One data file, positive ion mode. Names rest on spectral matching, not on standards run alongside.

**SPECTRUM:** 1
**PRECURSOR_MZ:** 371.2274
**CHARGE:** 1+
371.227(1000) C16H35O9+ precursor
361.020(116)
355.017(108)
327.200(90) C14H31O8+ (C2H4O lost)
286.788(90)
283.171(101)
265.157(90)
239.152(82)
221.140(141) C10H21O5+ (C6H14O4 lost)
191.087(96)
178.118(96)
177.168(103)
177.111(438) C8H17O4+ (C8H18O5 lost)
134.089(90)
133.086(660) C6H13O3+
107.069(90) C4H11O3+
89.060(314) C4H9O2+
87.043(78) C4H7O2+
$$$$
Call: Ion formula C16H35O9+; adduct and structure open. Confidence 0.95. RT = 2.5 min

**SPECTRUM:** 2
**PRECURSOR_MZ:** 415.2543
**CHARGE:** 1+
415.255(860) C18H39O10+ precursor
371.228(64) C16H35O9+ (C2H4O lost)
357.697(44)
327.202(100) C14H31O8+ from *OCCOCCOCCOCCOCCOCCOCCO
309.193(46) C14H29O7+ from *CCOCCOCCOCCOCCOCCOCCO
283.175(188) C12H27O7+ from *OCCOCCOCCOCCOCCOCCO
265.169(53)
222.138(55)
221.175(41)
221.138(176) C10H21O5+ from *CCOCCOCCOCCOCCO
178.114(70)
177.112(447) C8H17O4+ from *CCOCCOCCOCCO
134.089(102)
133.086(1000) C6H13O3+ from *CCOCCOCCO
131.069(60) C6H11O3+
89.060(625) C4H9O2+ from *CCOCCO
87.044(84) C4H7O2+
82.056(40)
$$$$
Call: C18H38O10, seen as [M+H]+. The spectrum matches Nonaethylene glycol, OCCOCCOCCOCCOCCOCCOCCOCCOCCO (MSI level 2). (Organic oxygen compounds / Organooxygen compounds). RT = 2.7 min

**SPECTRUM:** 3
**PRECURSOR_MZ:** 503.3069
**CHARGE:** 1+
503.305(1000) C22H47O12+ precursor
460.294(126)
415.257(111) C18H39O10+ (C4H8O2 lost)
353.213(74)
327.200(91) C14H31O8+ (C8H16O4 lost)
265.165(86) C12H25O6+
221.140(120) C10H21O5+
205.012(65)
178.115(110)
177.154(68)
177.111(521) C8H17O4+
161.139(63)
140.080(63)
134.088(134)
133.086(558) C6H13O3+
131.068(63)
91.072(74)
89.060(677) C4H9O2+
$$$$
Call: Ion formula C22H47O12+; adduct and structure open. Likely class: Organooxygen compounds. Possibly formed in the source. Confidence 0.99. RT = 2.9 min

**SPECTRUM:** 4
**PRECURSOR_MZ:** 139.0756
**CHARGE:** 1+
139.075(262) C8H11O2+ precursor
122.068(107)
121.065(1000) C8H9O+ (H2O lost)
103.054(52) C8H7+ (2 H2O lost)
95.049(357) C6H7O+ (C2H4O lost)
93.070(112) C7H9+ (CH2O2 lost)
$$$$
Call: Ion C8H11O2+, likely [M+H]+ of C8H10O2; structure open. Confidence 0.97. RT = 2.9 min

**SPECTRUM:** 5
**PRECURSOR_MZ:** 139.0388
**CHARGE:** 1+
139.039(1000) C7H7O3+ precursor
122.874(10)
122.033(22)
121.065(12)
121.028(121) C7H5O2+ (H2O lost)
111.041(10)
96.053(23)
95.049(302) C6H7O+ (CO2 lost)
88.124(11)
86.941(10)
78.999(10)
$$$$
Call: Putatively 4-Hydroxybenzoic acid (C7H6O3, [M+H]+): O=C(O)c1ccc(O)cc1. Compound class: Benzenoids > Benzene and substituted derivatives. RT = 4.3 min

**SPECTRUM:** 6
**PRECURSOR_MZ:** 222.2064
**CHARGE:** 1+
206.185(40)
205.180(293) C11H25O3+ (NH3 lost)
114.137(45)
113.132(273) C8H17+ (C3H11NO3 lost)
94.059(31)
93.055(1000) C3H9O3+ (C8H19N lost)
75.044(71) C3H7O2+ (C8H21NO lost)
$$$$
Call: Ion C11H28NO3+, likely [M+NH4]+ of C11H24O3; structure open. Confidence 0.99. RT = 4.6 min

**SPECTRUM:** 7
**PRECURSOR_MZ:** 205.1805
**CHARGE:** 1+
114.137(38)
113.132(183) C8H17+ (C3H8O3 lost)
94.056(50)
93.054(1000) C3H9O3+ (C8H16 lost)
75.044(367) C3H7O2+ (C8H18O lost)
$$$$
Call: Ion C11H25O3+, likely [M+H]+ of C11H24O3; structure open. Confidence 0.99. RT = 4.6 min

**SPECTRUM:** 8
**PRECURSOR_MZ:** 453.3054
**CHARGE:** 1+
453.304(65) C22H45O9+ precursor
438.068(34)
409.282(37)
302.702(35)
221.168(39)
205.109(49)
177.120(33)
172.144(121)
171.138(1000) C10H19O2+
171.110(38)
171.001(35)
170.900(41)
169.119(35)
159.900(34)
133.086(40) C6H13O3+
127.115(38)
89.058(116) C4H9O2+
86.963(39)
$$$$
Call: Ion formula C22H45O9+; adduct and structure open. This ion alone may not settle the call. Confidence 0.98. RT = 5.1 min

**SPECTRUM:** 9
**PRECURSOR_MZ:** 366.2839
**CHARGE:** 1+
350.262(46)
349.257(157) C18H37O6+ (NH3 lost)
200.173(163)
199.169(1000) C12H23O2+ (C6H17NO4 lost)
$$$$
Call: Ion C18H40NO6+, likely [M+NH4]+ of C18H36O6; structure open. Likely class: Fatty Acyls. Confidence 0.98. RT = 5.8 min.
Chance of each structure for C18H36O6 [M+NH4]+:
- 43% 2-[2-[2-(2-hydroxyethoxy)ethoxy]ethoxy]ethyl decanoate, CCCCCCCCCC(=O)OCCOCCOCCOCCO
- 57% something else

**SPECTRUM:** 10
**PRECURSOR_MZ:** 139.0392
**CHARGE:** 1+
139.040(1000) C7H7O3+ precursor
122.032(75)
121.029(838) C7H5O2+ (H2O lost)
$$$$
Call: Ion formula C7H7O3+; adduct and structure open. Possibly formed in the source. Confidence 1.00. RT = 7.6 min

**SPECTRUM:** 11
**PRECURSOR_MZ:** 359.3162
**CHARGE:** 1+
342.307(299)
341.306(917) C21H41O3+ (H2O lost)
304.293(85)
285.279(186) C18H37O2+ (C3H6O2 lost)
268.271(226)
267.270(1000) C18H35O+ (C3H8O3 lost)
249.260(110)
167.186(73)
137.133(167) C10H17+
125.134(110)
113.136(93)
111.115(80) C8H15+
109.100(229) C8H13+
102.093(73)
97.100(189) C7H13+
95.086(200) C7H11+
85.100(112) C6H13+
81.068(111) C6H9+
$$$$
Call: Ion formula C21H43O4+; adduct and structure open. Likely class: Glycerolipids. Confidence 1.00. RT = 8.1 min

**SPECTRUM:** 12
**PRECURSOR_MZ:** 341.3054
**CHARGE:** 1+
341.306(1000) C21H41O3+ precursor
322.245(42)
285.278(80) C18H37O2+ (C3H4O lost)
267.264(65)
260.203(57)
195.176(40)
151.149(44) C11H19+ (C10H22O3 lost)
145.118(49)
139.113(42) C9H15O+
137.131(91) C10H17+
125.101(45)
123.117(47) C9H15+
117.091(50) C6H13O2+
109.101(112) C8H13+
97.098(48)
95.086(100) C7H11+
94.079(50)
81.071(38) C6H9+
$$$$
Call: Ion formula C21H41O3+; adduct and structure open. Confidence 0.98. RT = 8.1 min

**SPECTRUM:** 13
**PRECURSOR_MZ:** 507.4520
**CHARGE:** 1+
507.449(67) C31H59N2O3+ precursor
491.449(56)
490.444(234)
489.440(742) C31H57N2O2+ (H2O lost)
466.360(41)
433.381(34)
404.391(188) C27H50NO+ (C4H9NO2 lost)
397.329(41)
348.327(125) C23H42NO+ (C8H17NO2 lost)
324.314(42)
323.313(200)
322.310(1000) C21H40NO+ (C10H19NO2 lost)
319.335(87) C23H43+ (C8H16N2O3 lost)
171.136(35)
125.133(36)
109.100(54) C8H13+
98.061(50) C5H8NO+
95.087(54)
$$$$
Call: Ion formula probably C31H59N2O3+. Confidence 0.65. RT = 8.2 min

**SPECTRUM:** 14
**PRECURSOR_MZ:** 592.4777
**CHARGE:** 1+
592.477(403) C32H66NO8+ precursor
589.415(35)
575.445(37)
522.339(40)
452.765(36)
452.269(37)
295.315(34)
257.270(35)
256.237(284)
255.232(1000) C16H31O2+
233.182(34)
228.207(34)
227.200(208) C14H27O2+
199.168(118) C12H23O2+
172.143(65)
171.138(596) C10H19O2+
164.141(38)
133.090(35)
$$$$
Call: Ion C32H66NO8+, likely [M+NH4]+ of C32H62O8; structure open. Confidence 0.90. RT = 9.2 min.
Chance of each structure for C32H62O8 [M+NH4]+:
- 20% CCCCCCCCCCCCCC(=O)OCCOCCOCCOCCOCCOC(=O)CCCCCCC (in silico)
- 4% CCCCCCCCCCCC(=O)OCCOCCOCCOCCOCCOC(=O)CCCCCCCCC
- 76% something else

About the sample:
Organism listed for the study: Homo sapiens
Instrument: maXis
Material: personal beauty product
Method: UPLC-Q-TOF maXis positive mode
Data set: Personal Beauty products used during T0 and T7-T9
